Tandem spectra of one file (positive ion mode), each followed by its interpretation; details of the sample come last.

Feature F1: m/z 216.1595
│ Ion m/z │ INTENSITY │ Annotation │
│ 85.065 │ 45 │ C5H9O+ │
│ 88.112 │ 119 │ C5H14N+ │
│ 114.091 │ 820 │ C6H12NO+ │
│ 129.091 │ 44 │ C7H13O2+ loss of C4H9NO │
│ 146.118 │ 112 │ C7H16NO2+ loss of C4H6O │
│ 152.143 │ 26 │  │
│ 170.154 │ 999 │ C10H20NO+ loss of CH2O2 │
│ 180.138 │ 22 │  │
│ 198.149 │ 829 │ C11H20NO2+ loss of H2O │
│ 216.159 │ 28 │ precursor │
What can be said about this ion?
C11H22NO3+; most likely C11H21NO3 as [M+H]+. No structure assigned. Elutes at 5.7 min.
Ranked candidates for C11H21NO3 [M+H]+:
- 6-oxo-6-(pentylamino)hexanoic acid, CCCCCNC(=O)CCCCC(=O)O (19%)
- 6-(2-methylbutylamino)-6-oxohexanoic acid, CCC(C)CNC(=O)CCCCC(=O)O (4%)
- 6-(3-methylbutylamino)-6-oxohexanoic acid, CC(C)CCNC(=O)CCCCC(=O)O (3%)
- other (74%)

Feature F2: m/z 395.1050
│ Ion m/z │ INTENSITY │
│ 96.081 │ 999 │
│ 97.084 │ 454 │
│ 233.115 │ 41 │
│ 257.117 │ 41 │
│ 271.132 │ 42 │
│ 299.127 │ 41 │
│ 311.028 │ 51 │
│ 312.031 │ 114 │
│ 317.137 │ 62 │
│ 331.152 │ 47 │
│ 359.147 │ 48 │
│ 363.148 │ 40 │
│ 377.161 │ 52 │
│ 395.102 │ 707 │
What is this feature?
Unassigned. Elutes at 5.7 min.

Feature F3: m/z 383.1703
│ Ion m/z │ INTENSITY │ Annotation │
│ 185.096 │ 338 │ C13H13O+ │
│ 189.091 │ 379 │ C12H13O2+ │
│ 203.107 │ 339 │ C13H15O2+ │
│ 227.106 │ 347 │  │
│ 241.123 │ 395 │ C16H17O2+ │
│ 245.117 │ 355 │ C15H17O3+ │
│ 259.133 │ 385 │ C16H19O3+ │
│ 287.128 │ 486 │ C17H19O4+ loss of C2H8O4 │
│ 301.144 │ 322 │ C18H21O4+ loss of CH6O4 │
│ 305.139 │ 402 │ C17H21O5+ loss of C2H6O3 │
│ 319.155 │ 374 │ C18H23O5+ loss of CH2O2 + H2O │
│ 347.149 │ 371 │ C19H23O6+ loss of 2 H2O │
│ 365.161 │ 326 │ C19H25O7+ loss of H2O │
│ 383.168 │ 999 │ precursor │
Annotation?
C19H27O8+; most likely C19H26O8 as [M+H]+. No structure assigned. Elutes at 5.8 min.

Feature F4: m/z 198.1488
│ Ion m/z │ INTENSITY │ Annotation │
│ 85.065 │ 55 │ C5H9O+ │
│ 88.112 │ 107 │ C5H14N+ │
│ 91.054 │ 79 │ C7H7+ │
│ 100.076 │ 24 │  │
│ 124.076 │ 31 │  │
│ 152.144 │ 48 │ C10H18N+ loss of CH2O2 │
│ 170.154 │ 999 │ C10H20NO+ loss of CO │
│ 180.111 │ 44 │  │
│ 180.138 │ 66 │ C11H18NO+ loss of H2O │
│ 198.149 │ 240 │ precursor │
What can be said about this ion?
Ion formula C11H20NO2+; adduct and structure open. Elutes at 5.7 min.

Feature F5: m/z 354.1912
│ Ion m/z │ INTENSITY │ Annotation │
│ 80.050 │ 225 │ C5H6N+ │
│ 88.039 │ 437 │ C3H6NO2+ │
│ 95.086 │ 341 │ C7H11+ │
│ 166.086 │ 129 │ C9H12NO2+ │
│ 175.112 │ 155 │ C12H15O+ │
│ 202.123 │ 228 │ C13H16NO+ │
│ 203.107 │ 154 │ C13H15O2+ │
│ 220.097 │ 183 │ C12H14NO3+ │
│ 234.149 │ 175 │ C14H20NO2+ │
│ 248.092 │ 505 │  │
│ 262.144 │ 240 │ C15H20NO3+ loss of C3H8O3 │
│ 280.118 │ 384 │ C14H18NO5+ loss of C4H10O │
│ 294.170 │ 813 │ C16H24NO4+ loss of C2H4O2 │
│ 354.192 │ 999 │ precursor │
Best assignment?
C18H28NO6+; most likely C18H27NO6 as [M+H]+. No structure assigned. Elutes at 5.7 min.
Ranked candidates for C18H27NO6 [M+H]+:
- COC(=O)CC1C(C(C)=CC=CC(C)C(=O)OC)CNC1C(=O)OC (in silico) (14%)
- other (86%)

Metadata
Source given for the study: environmental samples
MS platform: Q Exactive
Sample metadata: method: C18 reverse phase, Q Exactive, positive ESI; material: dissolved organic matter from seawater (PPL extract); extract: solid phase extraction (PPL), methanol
Project: Lab ETNP 2017 and 2018
Keywords: DOM, marine metabolomes
